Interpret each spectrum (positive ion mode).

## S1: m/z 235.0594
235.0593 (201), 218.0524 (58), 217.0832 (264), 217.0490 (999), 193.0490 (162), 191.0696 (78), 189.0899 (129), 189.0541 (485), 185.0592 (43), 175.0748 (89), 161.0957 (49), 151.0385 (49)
C12H11O5+; most likely C12H10O5 as [M+H]+. No structure assigned. (p = 0.93). RT 181 s.
Peak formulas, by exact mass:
235.0593 = precursor
217.0490 = C12H9O4+ loss of H2O
193.0490 = C10H9O4+ loss of C2H2O
191.0696 = C11H11O3+ loss of CO2
189.0541 = C11H9O3+ loss of CH2O2
151.0385 = C8H7O3+ loss of C4H4O2
Candidates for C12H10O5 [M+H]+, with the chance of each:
Cc1cc(=O)c2c(CC(=O)O)cc(O)cc2o1, p=12%
Anhydrobrazilic Acid, COc1ccc2c(=O)c(CC(=O)O)coc2c1, p=8%
6-acetyl-5,7-dihydroxy-2-methylchromen-4-one, CC(=O)c1c(O)cc2oc(C)cc(=O)c2c1O, p=4%
none of these, p=76%

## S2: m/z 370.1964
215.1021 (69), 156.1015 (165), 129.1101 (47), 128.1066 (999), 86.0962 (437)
C17H28N3O6+; most likely C17H27N3O6 as [M+H]+. No structure assigned. Class: Carboxylic acids and derivatives. (p = 0.86). RT 191 s.
Peak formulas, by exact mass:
215.1021 = C9H15N2O4+
156.1015 = C8H14NO2+
128.1066 = C7H14NO+
86.0962 = C5H12N+

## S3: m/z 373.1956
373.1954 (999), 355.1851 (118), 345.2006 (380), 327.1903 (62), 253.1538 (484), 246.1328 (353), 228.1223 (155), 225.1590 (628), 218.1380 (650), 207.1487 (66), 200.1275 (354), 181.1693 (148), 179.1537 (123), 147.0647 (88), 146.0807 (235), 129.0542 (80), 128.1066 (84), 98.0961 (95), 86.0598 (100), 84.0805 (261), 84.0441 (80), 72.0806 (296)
C17H29N2O7+; most likely C17H28N2O7 as [M+H]+. No structure assigned. (p = 0.85). RT 185 s.
Peak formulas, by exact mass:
373.1954 = precursor
355.1851 = C17H27N2O6+ loss of H2O
345.2006 = C16H29N2O6+ loss of CO
327.1903 = C16H27N2O5+ loss of CH2O2
253.1538 = C13H21N2O3+
246.1328 = C11H20NO5+
228.1223 = C11H18NO4+
225.1590 = C12H21N2O2+
218.1380 = C10H20NO4+
207.1487 = C12H19N2O+
200.1275 = C10H18NO3+
181.1693 = C11H21N2+
179.1537 = C11H19N2+
147.0647 = C6H11O4+
146.0807 = C6H12NO3+
129.0542 = C6H9O3+
128.1066 = C7H14NO+
98.0961 = C6H12N+
86.0598 = C4H8NO+
84.0805 = C5H10N+
84.0441 = C4H6NO+
72.0806 = C4H10N+

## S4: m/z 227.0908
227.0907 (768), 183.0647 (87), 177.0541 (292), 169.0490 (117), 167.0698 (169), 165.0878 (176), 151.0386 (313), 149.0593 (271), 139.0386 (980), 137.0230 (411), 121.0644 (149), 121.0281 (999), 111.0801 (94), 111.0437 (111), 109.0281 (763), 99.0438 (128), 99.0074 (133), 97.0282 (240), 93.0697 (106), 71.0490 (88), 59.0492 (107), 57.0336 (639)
C11H15O5+; most likely C11H14O5 as [M+H]+. No structure assigned. (p = 0.82). RT 183 s.
Peak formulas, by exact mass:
227.0907 = precursor
183.0647 = C9H11O4+ loss of C2H4O
177.0541 = C10H9O3+ loss of CH6O2
169.0490 = C8H9O4+ loss of C3H6O
167.0698 = C9H11O3+ loss of C2H4O2
151.0386 = C8H7O3+ loss of C3H8O2
149.0593 = C9H9O2+ loss of C2H6O3
139.0386 = C7H7O3+ loss of C4H8O2
137.0230 = C7H5O3+ loss of C4H10O2
121.0644 = C8H9O+
121.0281 = C7H5O2+
111.0801 = C7H11O+
111.0437 = C6H7O2+
109.0281 = C6H5O2+
99.0438 = C5H7O2+
99.0074 = C4H3O3+
97.0282 = C5H5O2+
93.0697 = C7H9+
71.0490 = C4H7O+
59.0492 = C3H7O+
57.0336 = C3H5O+
Candidates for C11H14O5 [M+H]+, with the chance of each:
Sarracenin, COC(=O)C1=COC2OC3CC1C2C(C)O3, p=20%
COC(=O)C1=COC2OC3OC(C)CC2C13, p=6%
(2'-oxodelitpyrone A, CCC(=O)C(O)c1c(OC)cc(=O)oc1C, p=3%
none of these, p=71%

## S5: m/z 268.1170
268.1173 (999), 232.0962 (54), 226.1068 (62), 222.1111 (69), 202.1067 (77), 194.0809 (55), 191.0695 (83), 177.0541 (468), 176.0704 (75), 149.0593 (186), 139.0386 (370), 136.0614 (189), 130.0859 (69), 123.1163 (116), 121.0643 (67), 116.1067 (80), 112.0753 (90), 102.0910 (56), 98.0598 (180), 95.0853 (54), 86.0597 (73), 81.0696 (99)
Composition C13H18NO5+; not identified further. (p = 0.96). RT 182 s.
Peak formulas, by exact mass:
268.1173 = precursor
232.0962 = C13H14NO3+ loss of 2 H2O
226.1068 = C11H16NO4+ loss of C2H2O
222.1111 = C12H16NO3+ loss of CH2O2
202.1067 = C9H16NO4+ loss of C4H2O
194.0809 = C10H12NO3+ loss of C3H6O2
191.0695 = C11H11O3+ loss of C2H7NO2
177.0541 = C10H9O3+ loss of C3H9NO2
176.0704 = C10H10NO2+ loss of C3H8O3
149.0593 = C9H9O2+
139.0386 = C7H7O3+
130.0859 = C6H12NO2+
123.1163 = C9H15+
121.0643 = C8H9O+
116.1067 = C6H14NO+
112.0753 = C6H10NO+
102.0910 = C5H12NO+
98.0598 = C5H8NO+
95.0853 = C7H11+
86.0597 = C4H8NO+
81.0696 = C6H9+

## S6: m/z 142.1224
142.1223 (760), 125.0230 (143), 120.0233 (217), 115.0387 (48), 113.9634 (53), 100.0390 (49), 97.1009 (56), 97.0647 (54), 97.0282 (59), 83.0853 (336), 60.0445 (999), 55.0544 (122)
C8H16NO+; most likely C8H15NO as [M+H]+. No structure assigned. (p = 0.91). RT 173 s.
Peak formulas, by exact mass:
142.1223 = precursor
97.1009 = C7H13+ loss of CH3NO
97.0647 = C6H9O+ loss of C2H7N
83.0853 = C6H11+ loss of C2H5NO
60.0445 = C2H6NO+ loss of C6H10
55.0544 = C4H7+ loss of C4H9NO
Candidates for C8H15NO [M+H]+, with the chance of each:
N-Cyclohexylacetamide, CC(=O)NC1CCCCC1, p=47%
none of these, p=53%

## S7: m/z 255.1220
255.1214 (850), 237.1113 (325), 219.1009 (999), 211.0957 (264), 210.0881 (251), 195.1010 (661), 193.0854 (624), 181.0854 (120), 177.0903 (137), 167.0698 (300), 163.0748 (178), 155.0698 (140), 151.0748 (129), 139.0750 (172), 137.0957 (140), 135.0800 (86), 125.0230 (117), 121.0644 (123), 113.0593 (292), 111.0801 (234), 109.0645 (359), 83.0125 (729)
C13H19O5+; most likely C13H18O5 as [M+H]+. No structure assigned. (p = 0.99). RT 181 s.
Peak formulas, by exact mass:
255.1214 = precursor
237.1113 = C13H17O4+ loss of H2O
219.1009 = C13H15O3+ loss of 2 H2O
211.0957 = C11H15O4+ loss of C2H4O
210.0881 = C11H14O4+•
195.1010 = C11H15O3+ loss of C2H4O2
193.0854 = C11H13O3+ loss of C2H6O2
181.0854 = C10H13O3+ loss of C3H6O2
177.0903 = C11H13O2+ loss of C2H6O3
167.0698 = C9H11O3+ loss of C4H8O2
163.0748 = C10H11O2+ loss of C3H8O3
155.0698 = C8H11O3+
151.0748 = C9H11O2+
139.0750 = C8H11O2+
137.0957 = C9H13O+
135.0800 = C9H11O+
125.0230 = C6H5O3+
121.0644 = C8H9O+
113.0593 = C6H9O2+
111.0801 = C7H11O+
109.0645 = C7H9O+
83.0125 = C4H3O2+
Candidates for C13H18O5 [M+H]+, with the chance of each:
CC(=CC(C)(O)C(C)O)c1cc(O)c(C)c(=O)o1 (in silico), p=11%
none of these, p=89%

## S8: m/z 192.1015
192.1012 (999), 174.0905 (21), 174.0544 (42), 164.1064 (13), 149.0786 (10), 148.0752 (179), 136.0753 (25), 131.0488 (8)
Composition C11H14NO2+; not identified further. (p = 1.00). RT 183 s.
Peak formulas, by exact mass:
192.1012 = precursor
174.0905 = C11H12NO+ loss of H2O
164.1064 = C10H14NO+ loss of CO
148.0752 = C9H10NO+ loss of C2H4O
136.0753 = C8H10NO+ loss of C3H4O
131.0488 = C9H7O+ loss of C2H7NO

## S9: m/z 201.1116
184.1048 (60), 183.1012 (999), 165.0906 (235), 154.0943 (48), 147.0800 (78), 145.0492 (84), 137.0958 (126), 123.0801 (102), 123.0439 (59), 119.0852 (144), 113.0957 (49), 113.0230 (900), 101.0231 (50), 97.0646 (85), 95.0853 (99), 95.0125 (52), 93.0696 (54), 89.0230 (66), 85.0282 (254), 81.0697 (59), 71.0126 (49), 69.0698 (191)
Composition C10H17O4+; not identified further. (p = 1.00). RT 176 s.
Peak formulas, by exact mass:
183.1012 = C10H15O3+ loss of H2O
165.0906 = C10H13O2+ loss of 2 H2O
147.0800 = C10H11O+ loss of 3 H2O
145.0492 = C6H9O4+ loss of C4H8
137.0958 = C9H13O+ loss of CH2O2 + H2O
123.0801 = C8H11O+ loss of C2H6O3
123.0439 = C7H7O2+ loss of C3H10O2
119.0852 = C9H11+ loss of CH6O4
113.0957 = C7H13O+ loss of C3H4O3
113.0230 = C5H5O3+ loss of C5H12O
101.0231 = C4H5O3+
97.0646 = C6H9O+
95.0853 = C7H11+
95.0125 = C5H3O2+
93.0696 = C7H9+
89.0230 = C3H5O3+
85.0282 = C4H5O2+
81.0697 = C6H9+
71.0126 = C3H3O2+
69.0698 = C5H9+

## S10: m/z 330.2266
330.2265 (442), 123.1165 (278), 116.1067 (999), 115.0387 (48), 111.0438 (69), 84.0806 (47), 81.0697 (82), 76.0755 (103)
C17H32NO5+; most likely C17H31NO5 as [M+H]+. No structure assigned. Class: Fatty Acyls. (p = 0.96). RT 174 s.
Peak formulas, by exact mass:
330.2265 = precursor
123.1165 = C9H15+
116.1067 = C6H14NO+
115.0387 = C5H7O3+
111.0438 = C6H7O2+
84.0806 = C5H10N+
81.0697 = C6H9+
76.0755 = C3H10NO+
Candidates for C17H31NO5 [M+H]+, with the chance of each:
COCCN1C(C)(C)CC(OC(=O)CCCC(=O)O)CC1(C)C (in silico), p=9%
COCCN1C(C)(C)CC(OC(=O)CCC(=O)OC)CC1(C)C (in silico), p=6%
none of these, p=85%

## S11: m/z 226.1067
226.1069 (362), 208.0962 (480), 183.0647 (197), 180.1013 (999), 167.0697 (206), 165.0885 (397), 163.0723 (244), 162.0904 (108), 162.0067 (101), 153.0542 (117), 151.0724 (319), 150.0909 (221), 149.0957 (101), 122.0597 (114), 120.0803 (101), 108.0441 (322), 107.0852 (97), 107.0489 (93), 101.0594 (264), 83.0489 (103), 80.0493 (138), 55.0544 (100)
C11H16NO4+; most likely C11H15NO4 as [M+H]+. No structure assigned. (p = 0.94). RT 175 s.
Peak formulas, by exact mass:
226.1069 = precursor
208.0962 = C11H14NO3+ loss of H2O
183.0647 = C9H11O4+ loss of C2H5N
180.1013 = C10H14NO2+ loss of CH2O2
167.0697 = C9H11O3+ loss of C2H5NO
162.0904 = C10H12NO+ loss of CH2O2 + H2O
153.0542 = C8H9O3+ loss of C3H7NO
150.0909 = C9H12NO+ loss of C2H4O3
149.0957 = C10H13O+ loss of CH3NO3
122.0597 = C7H8NO+
120.0803 = C8H10N+
108.0441 = C6H6NO+
107.0852 = C8H11+
107.0489 = C7H7O+
101.0594 = C5H9O2+
83.0489 = C5H7O+
80.0493 = C5H6N+
55.0544 = C4H7+
Candidates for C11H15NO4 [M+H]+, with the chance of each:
5-[2-formyl-5-(hydroxymethyl)pyrrol-1-yl]pentanoic acid, O=Cc1ccc(CO)n1CCCCC(=O)O (in silico), p=11%
none of these, p=89%

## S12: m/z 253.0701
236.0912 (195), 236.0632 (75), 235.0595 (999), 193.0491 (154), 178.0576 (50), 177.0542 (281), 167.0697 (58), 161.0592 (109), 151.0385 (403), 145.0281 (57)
C12H13O6+; most likely C12H12O6 as [M+H]+. No structure assigned. (p = 0.92). RT 171 s.
Peak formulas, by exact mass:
235.0595 = C12H11O5+ loss of H2O
193.0491 = C10H9O4+ loss of C2H4O2
177.0542 = C10H9O3+ loss of C2H4O3
167.0697 = C9H11O3+ loss of C3H2O3
161.0592 = C10H9O2+ loss of C2H4O4
151.0385 = C8H7O3+
145.0281 = C9H5O2+

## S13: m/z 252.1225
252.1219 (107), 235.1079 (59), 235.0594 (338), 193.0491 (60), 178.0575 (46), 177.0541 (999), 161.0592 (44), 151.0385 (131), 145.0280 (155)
Composition C13H18NO4+; not identified further. Class: Cinnamic acids and derivatives. (p = 0.97). RT 174 s.
Peak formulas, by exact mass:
252.1219 = precursor
193.0491 = C10H9O4+ loss of C3H9N
177.0541 = C10H9O3+ loss of C3H9NO
161.0592 = C10H9O2+ loss of C3H9NO2
151.0385 = C8H7O3+

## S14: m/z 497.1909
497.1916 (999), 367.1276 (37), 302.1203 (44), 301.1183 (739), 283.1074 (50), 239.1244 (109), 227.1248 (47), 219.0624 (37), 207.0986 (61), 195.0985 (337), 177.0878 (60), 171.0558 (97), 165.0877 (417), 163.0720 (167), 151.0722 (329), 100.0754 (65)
No annotation. RT 195 s.

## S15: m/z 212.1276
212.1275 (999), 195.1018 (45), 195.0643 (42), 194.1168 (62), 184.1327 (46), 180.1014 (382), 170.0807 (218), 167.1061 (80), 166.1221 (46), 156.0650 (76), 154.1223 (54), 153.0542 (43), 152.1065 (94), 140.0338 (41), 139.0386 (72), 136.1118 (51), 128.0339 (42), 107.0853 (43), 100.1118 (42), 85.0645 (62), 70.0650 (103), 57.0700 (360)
C11H18NO3+; most likely C11H17NO3 as [M+H]+. No structure assigned. (p = 0.77). RT 193 s.
Peak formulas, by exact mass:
212.1275 = precursor
195.1018 = C11H15O3+ loss of NH3
194.1168 = C11H16NO2+ loss of H2O
184.1327 = C10H18NO2+ loss of CO
180.1014 = C10H14NO2+ loss of CH4O
170.0807 = C8H12NO3+ loss of C3H6
167.1061 = C10H15O2+ loss of CH3NO
166.1221 = C10H16NO+ loss of CH2O2
156.0650 = C7H10NO3+ loss of C4H8
154.1223 = C9H16NO+ loss of C2H2O2
153.0542 = C8H9O3+ loss of C3H9N
152.1065 = C9H14NO+ loss of C2H4O2
140.0338 = C6H6NO3+ loss of C5H12
139.0386 = C7H7O3+ loss of C4H11N
136.1118 = C9H14N+ loss of C2H4O3
128.0339 = C5H6NO3+ loss of C6H12
107.0853 = C8H11+
100.1118 = C6H14N+
85.0645 = C5H9O+
70.0650 = C4H8N+
57.0700 = C4H9+

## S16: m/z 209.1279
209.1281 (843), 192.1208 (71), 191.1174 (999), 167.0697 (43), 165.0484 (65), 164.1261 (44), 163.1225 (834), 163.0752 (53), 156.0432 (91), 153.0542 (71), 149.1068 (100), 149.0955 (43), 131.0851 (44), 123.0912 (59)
Composition C11H17N2O2+; not identified further. (p = 0.99). RT 183 s.
Peak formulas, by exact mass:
209.1281 = precursor
191.1174 = C11H15N2O+ loss of H2O
163.1225 = C10H15N2+ loss of CH2O2
163.0752 = C10H11O2+ loss of CH6N2
149.1068 = C9H13N2+ loss of C2H4O2
149.0955 = C10H13O+ loss of CH4N2O
131.0851 = C10H11+ loss of CH6N2O2
123.0912 = C7H11N2+ loss of C4H6O2

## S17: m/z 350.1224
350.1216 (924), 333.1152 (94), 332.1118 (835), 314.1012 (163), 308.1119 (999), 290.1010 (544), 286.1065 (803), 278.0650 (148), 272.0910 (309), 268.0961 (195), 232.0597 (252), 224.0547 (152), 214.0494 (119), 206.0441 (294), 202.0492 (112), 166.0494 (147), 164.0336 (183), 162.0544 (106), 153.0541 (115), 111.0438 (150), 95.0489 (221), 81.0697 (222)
C17H20NO7+; most likely C17H19NO7 as [M+H]+. No structure assigned. (p = 0.95). RT 179 s.
Peak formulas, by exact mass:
350.1216 = precursor
332.1118 = C17H18NO6+ loss of H2O
314.1012 = C17H16NO5+ loss of 2 H2O
308.1119 = C15H18NO6+ loss of C2H2O
290.1010 = C15H16NO5+ loss of C2H4O2
286.1065 = C16H16NO4+ loss of CH2O2 + H2O
278.0650 = C13H12NO6+ loss of C4H8O
272.0910 = C15H14NO4+ loss of C2H6O3
268.0961 = C16H14NO3+ loss of CH6O4
232.0597 = C12H10NO4+
224.0547 = C10H10NO5+
214.0494 = C12H8NO3+
206.0441 = C10H8NO4+
202.0492 = C11H8NO3+
166.0494 = C8H8NO3+
164.0336 = C8H6NO3+
162.0544 = C9H8NO2+
153.0541 = C8H9O3+
111.0438 = C6H7O2+
95.0489 = C6H7O+
81.0697 = C6H9+

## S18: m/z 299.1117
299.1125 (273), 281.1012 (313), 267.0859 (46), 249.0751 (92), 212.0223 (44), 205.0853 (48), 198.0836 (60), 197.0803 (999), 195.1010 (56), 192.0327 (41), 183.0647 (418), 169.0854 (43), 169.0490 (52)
Composition C14H19O7+; not identified further. (p = 1.00). RT 189 s.
Peak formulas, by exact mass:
299.1125 = precursor
281.1012 = C14H17O6+ loss of H2O
267.0859 = C13H15O6+ loss of CH4O
249.0751 = C13H13O5+ loss of CH6O2
205.0853 = C12H13O3+ loss of C2H6O4
197.0803 = C10H13O4+
195.1010 = C11H15O3+
183.0647 = C9H11O4+
169.0854 = C9H13O3+
169.0490 = C8H9O4+

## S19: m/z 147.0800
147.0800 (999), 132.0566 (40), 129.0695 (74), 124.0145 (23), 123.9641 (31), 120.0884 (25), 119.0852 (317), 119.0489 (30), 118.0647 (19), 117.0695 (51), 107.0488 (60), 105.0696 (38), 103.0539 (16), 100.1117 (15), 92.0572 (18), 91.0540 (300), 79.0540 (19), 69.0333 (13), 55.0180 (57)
Composition C10H11O+; not identified further. (p = 1.00). RT 184 s.
Peak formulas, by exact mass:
147.0800 = precursor
132.0566 = C9H8O+•
129.0695 = C10H9+ loss of H2O
119.0852 = C9H11+ loss of CO
119.0489 = C8H7O+ loss of C2H4
117.0695 = C9H9+ loss of CH2O
107.0488 = C7H7O+ loss of C3H4
105.0696 = C8H9+ loss of C2H2O
103.0539 = C8H7+ loss of C2H4O
91.0540 = C7H7+ loss of C3H4O
79.0540 = C6H7+ loss of C4H4O
69.0333 = C4H5O+ loss of C6H6
55.0180 = C3H3O+ loss of C7H8

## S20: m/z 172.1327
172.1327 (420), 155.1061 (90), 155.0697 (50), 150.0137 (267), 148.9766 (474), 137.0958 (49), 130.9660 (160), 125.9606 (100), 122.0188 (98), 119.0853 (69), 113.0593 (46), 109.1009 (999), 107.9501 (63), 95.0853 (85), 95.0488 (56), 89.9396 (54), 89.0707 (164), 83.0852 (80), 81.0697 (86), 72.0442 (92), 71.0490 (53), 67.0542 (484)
C9H18NO2+; most likely C9H14O2 as [M+NH4]+. No structure assigned. (p = 0.92). RT 172 s.
Peak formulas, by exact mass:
172.1327 = precursor
155.1061 = C9H15O2+ loss of NH3
137.0958 = C9H13O+ loss of H2O + NH3
119.0853 = C9H11+ loss of 2 H2O + NH3
113.0593 = C6H9O2+ loss of C3H9N
109.1009 = C8H13+ loss of CH5NO2
95.0853 = C7H11+ loss of C2H7NO2
95.0488 = C6H7O+ loss of C3H11NO
83.0852 = C6H11+ loss of C3H7NO2
81.0697 = C6H9+ loss of C3H9NO2
71.0490 = C4H7O+
67.0542 = C5H7+

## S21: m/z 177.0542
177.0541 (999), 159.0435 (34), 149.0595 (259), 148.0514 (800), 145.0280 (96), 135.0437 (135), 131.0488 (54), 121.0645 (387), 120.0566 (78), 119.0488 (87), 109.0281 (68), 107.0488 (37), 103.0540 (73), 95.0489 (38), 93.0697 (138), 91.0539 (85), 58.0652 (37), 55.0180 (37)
Composition C10H9O3+; not identified further. (p = 1.00). RT 186 s.
Peak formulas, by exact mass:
177.0541 = precursor
159.0435 = C10H7O2+ loss of H2O
149.0595 = C9H9O2+ loss of CO
148.0514 = C9H8O2+•
145.0280 = C9H5O2+ loss of CH4O
135.0437 = C8H7O2+ loss of C2H2O
131.0488 = C9H7O+ loss of CH2O2
121.0645 = C8H9O+ loss of C2O2
119.0488 = C8H7O+ loss of C2H2O2
109.0281 = C6H5O2+ loss of C4H4O
107.0488 = C7H7O+ loss of C3H2O2
103.0540 = C8H7+ loss of C2H2O3
95.0489 = C6H7O+ loss of C4H2O2
93.0697 = C7H9+ loss of C3O3
91.0539 = C7H7+ loss of C3H2O3
55.0180 = C3H3O+

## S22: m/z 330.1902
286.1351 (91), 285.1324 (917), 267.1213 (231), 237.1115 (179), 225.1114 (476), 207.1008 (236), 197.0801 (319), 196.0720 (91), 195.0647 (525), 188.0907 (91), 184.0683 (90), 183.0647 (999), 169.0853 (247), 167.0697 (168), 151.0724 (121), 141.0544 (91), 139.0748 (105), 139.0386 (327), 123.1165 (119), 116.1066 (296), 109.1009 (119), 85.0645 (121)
Composition C16H28NO6+; not identified further. (p = 1.00). RT 193 s.
Peak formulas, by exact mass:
285.1324 = C14H21O6+ loss of C2H7N
267.1213 = C14H19O5+ loss of C2H9NO
237.1115 = C13H17O4+ loss of C3H11NO2
225.1114 = C12H17O4+
197.0801 = C10H13O4+
188.0907 = C8H14NO4+
183.0647 = C9H11O4+
169.0853 = C9H13O3+
167.0697 = C9H11O3+
141.0544 = C7H9O3+
139.0748 = C8H11O2+
139.0386 = C7H7O3+
123.1165 = C9H15+
109.1009 = C8H13+
85.0645 = C5H9O+

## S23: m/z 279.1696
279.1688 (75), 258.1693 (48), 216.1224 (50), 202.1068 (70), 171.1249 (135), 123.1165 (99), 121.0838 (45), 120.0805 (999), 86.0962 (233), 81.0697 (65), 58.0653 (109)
C15H23N2O3+; most likely C15H22N2O3 as [M+H]+. No structure assigned. Class: Carboxylic acids and derivatives. (p = 0.99). RT 179 s.
Peak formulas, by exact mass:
279.1688 = precursor
123.1165 = C9H15+
120.0805 = C8H10N+
86.0962 = C5H12N+
81.0697 = C6H9+
58.0653 = C3H8N+

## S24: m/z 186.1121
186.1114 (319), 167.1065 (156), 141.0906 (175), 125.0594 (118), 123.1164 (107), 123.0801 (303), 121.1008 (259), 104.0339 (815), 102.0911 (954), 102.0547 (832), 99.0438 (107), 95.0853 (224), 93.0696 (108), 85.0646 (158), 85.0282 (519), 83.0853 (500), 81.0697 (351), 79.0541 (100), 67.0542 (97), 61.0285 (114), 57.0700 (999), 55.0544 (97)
Composition C9H16NO3+; not identified further. (p = 0.93). RT 174 s.
Peak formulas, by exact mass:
186.1114 = precursor
141.0906 = C8H13O2+ loss of CH3NO
125.0594 = C7H9O2+ loss of C2H7NO
123.0801 = C8H11O+ loss of CH5NO2
104.0339 = C3H6NO3+ loss of C6H10
102.0911 = C5H12NO+ loss of C4H4O2
102.0547 = C4H8NO2+ loss of C5H8O
99.0438 = C5H7O2+ loss of C4H9NO
95.0853 = C7H11+ loss of C2H5NO3
93.0696 = C7H9+ loss of C2H7NO3
85.0646 = C5H9O+
85.0282 = C4H5O2+
83.0853 = C6H11+
81.0697 = C6H9+
79.0541 = C6H7+
67.0542 = C5H7+
61.0285 = C2H5O2+
57.0700 = C4H9+
55.0544 = C4H7+

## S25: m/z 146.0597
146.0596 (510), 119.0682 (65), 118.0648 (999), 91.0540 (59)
Composition C9H8NO+; not identified further. (p = 1.00). RT 188 s.
Peak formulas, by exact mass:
146.0596 = precursor
118.0648 = C8H8N+ loss of CO
91.0540 = C7H7+ loss of C2HNO

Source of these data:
Sample origin: Alternaria
Mass spectrometer: Q Exactive
Study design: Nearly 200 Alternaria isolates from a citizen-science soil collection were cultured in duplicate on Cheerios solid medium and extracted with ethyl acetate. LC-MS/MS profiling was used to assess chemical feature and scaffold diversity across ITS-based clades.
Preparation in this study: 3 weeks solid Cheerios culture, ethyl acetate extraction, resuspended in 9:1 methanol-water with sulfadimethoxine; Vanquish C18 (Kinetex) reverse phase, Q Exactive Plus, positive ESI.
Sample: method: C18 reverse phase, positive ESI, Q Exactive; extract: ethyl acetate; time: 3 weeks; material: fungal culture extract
Data set: Chemical and Genetic Fungal Diversity
Tags: LCMS, ALTERNARIA
Accession: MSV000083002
